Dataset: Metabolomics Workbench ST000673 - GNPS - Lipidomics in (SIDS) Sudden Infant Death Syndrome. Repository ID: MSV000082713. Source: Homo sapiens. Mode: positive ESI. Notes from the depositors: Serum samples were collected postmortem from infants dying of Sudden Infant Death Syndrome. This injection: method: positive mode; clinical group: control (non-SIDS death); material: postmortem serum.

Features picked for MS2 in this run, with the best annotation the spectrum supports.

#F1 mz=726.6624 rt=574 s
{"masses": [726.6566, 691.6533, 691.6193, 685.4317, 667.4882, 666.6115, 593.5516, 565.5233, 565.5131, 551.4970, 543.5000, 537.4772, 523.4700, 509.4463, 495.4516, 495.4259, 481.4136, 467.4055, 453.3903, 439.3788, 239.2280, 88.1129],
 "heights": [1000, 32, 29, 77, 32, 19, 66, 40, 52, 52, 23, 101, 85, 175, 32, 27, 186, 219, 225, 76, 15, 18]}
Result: Composition C44H88NO6+; not identified further. Likely class: Glycerolipids.
Peaks:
- 726.6566 C44H88NO6+ (precursor)
- 691.6193 C44H83O5+ (H2O + NH3 lost)
- 593.5516 C38H73O4+
- 565.5233 C36H69O4+
- 543.5000 C33H67O5+
- 523.4700 C33H63O4+
- 467.4055 C29H55O4+
- 453.3903 C28H53O4+
- 439.3788 C27H51O4+

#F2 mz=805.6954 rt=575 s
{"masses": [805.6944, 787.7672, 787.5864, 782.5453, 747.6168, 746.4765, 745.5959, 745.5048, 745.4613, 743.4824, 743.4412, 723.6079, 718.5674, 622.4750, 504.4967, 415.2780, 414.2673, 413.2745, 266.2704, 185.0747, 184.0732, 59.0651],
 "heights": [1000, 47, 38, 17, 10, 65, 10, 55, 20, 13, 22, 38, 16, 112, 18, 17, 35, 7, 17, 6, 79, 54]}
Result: Unassigned.

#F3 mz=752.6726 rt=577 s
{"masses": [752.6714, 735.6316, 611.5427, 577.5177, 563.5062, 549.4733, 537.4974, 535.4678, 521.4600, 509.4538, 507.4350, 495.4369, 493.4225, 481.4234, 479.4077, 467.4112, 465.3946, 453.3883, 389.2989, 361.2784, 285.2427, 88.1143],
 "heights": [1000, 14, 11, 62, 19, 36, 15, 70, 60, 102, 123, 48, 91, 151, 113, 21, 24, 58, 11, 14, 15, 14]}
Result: Composition C46H90NO6+; not identified further. Likely class: Glycerolipids.
Peaks:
- 752.6714 C46H90NO6+ (precursor)
- 577.5177 C37H69O4+
- 563.5062 C36H67O4+
- 535.4678 C34H63O4+
- 521.4600 C33H61O4+
- 509.4538 C32H61O4+
- 495.4369 C31H59O4+
- 493.4225 C31H57O4+
- 481.4234 C30H57O4+
- 479.4077 C30H55O4+
- 467.4112 C29H55O4+
- 465.3946 C29H53O4+
- 285.2427 C17H33O3+

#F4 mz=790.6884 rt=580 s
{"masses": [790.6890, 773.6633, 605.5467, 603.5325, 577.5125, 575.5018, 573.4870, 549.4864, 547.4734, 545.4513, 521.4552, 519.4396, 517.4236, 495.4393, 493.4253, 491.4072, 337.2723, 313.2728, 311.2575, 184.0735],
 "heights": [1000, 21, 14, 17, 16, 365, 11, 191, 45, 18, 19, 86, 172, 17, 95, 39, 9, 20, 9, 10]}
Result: triacylglycerol; TG 46:3; C49H88O6; [M+NH4]+.
Peaks:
- 790.6890 C49H92NO6+ (precursor)
- 773.6633 C49H89O6+ (NH3 lost)
- 603.5325 C39H71O4+
- 575.5018 C37H67O4+
- 549.4864 C35H65O4+
- 547.4734 C35H63O4+
- 521.4552 C33H61O4+
- 519.4396 C33H59O4+
- 517.4236 C33H57O4+
- 495.4393 C31H59O4+
- 493.4253 C31H57O4+
- 491.4072 C31H55O4+
- 313.2728 C19H37O3+

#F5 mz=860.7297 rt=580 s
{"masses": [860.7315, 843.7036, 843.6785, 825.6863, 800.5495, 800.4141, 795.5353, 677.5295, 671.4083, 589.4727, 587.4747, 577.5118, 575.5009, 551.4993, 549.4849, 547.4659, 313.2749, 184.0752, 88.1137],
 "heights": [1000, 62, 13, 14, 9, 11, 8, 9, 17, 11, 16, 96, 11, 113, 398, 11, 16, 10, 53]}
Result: C53H98NO7+; most likely C53H94O7 as [M+NH4]+. No structure assigned.
Peaks:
- 860.7315 C53H98NO7+ (precursor)
- 843.7036 C53H95O7+ (NH3 lost)
- 551.4993 C35H67O4+
- 549.4849 C35H65O4+

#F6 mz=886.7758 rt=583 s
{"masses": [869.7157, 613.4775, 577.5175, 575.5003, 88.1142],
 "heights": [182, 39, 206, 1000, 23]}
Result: C56H104NO6+; most likely C56H100O6 as [M+NH4]+. No structure assigned. Likely class: Glycerolipids.
Peaks:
- 577.5175 C37H69O4+
- 575.5003 C37H67O4+

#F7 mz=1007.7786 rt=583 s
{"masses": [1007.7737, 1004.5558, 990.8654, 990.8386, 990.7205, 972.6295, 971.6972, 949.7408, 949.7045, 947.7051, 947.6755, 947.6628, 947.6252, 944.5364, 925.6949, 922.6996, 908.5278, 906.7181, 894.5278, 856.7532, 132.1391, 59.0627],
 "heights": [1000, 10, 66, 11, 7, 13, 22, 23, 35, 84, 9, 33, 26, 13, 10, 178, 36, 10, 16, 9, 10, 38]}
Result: No annotation.

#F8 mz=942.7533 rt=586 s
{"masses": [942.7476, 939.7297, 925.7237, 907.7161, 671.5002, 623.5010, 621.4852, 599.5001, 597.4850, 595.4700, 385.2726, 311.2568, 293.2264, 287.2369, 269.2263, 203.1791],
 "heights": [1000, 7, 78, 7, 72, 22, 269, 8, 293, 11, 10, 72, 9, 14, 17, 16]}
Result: Level 3: TG 58:11 | C61H96O6 | [M+NH4]+.
Peaks:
- 942.7476 C61H100NO6+ (precursor)
- 925.7237 C61H97O6+ (NH3 lost)
- 671.5002 C45H67O4+
- 623.5010 C41H67O4+
- 621.4852 C41H65O4+
- 597.4850 C39H65O4+
- 311.2568 C19H35O3+
- 287.2369 C20H31O+
- 269.2263 C20H29+
- 203.1791 C15H23+
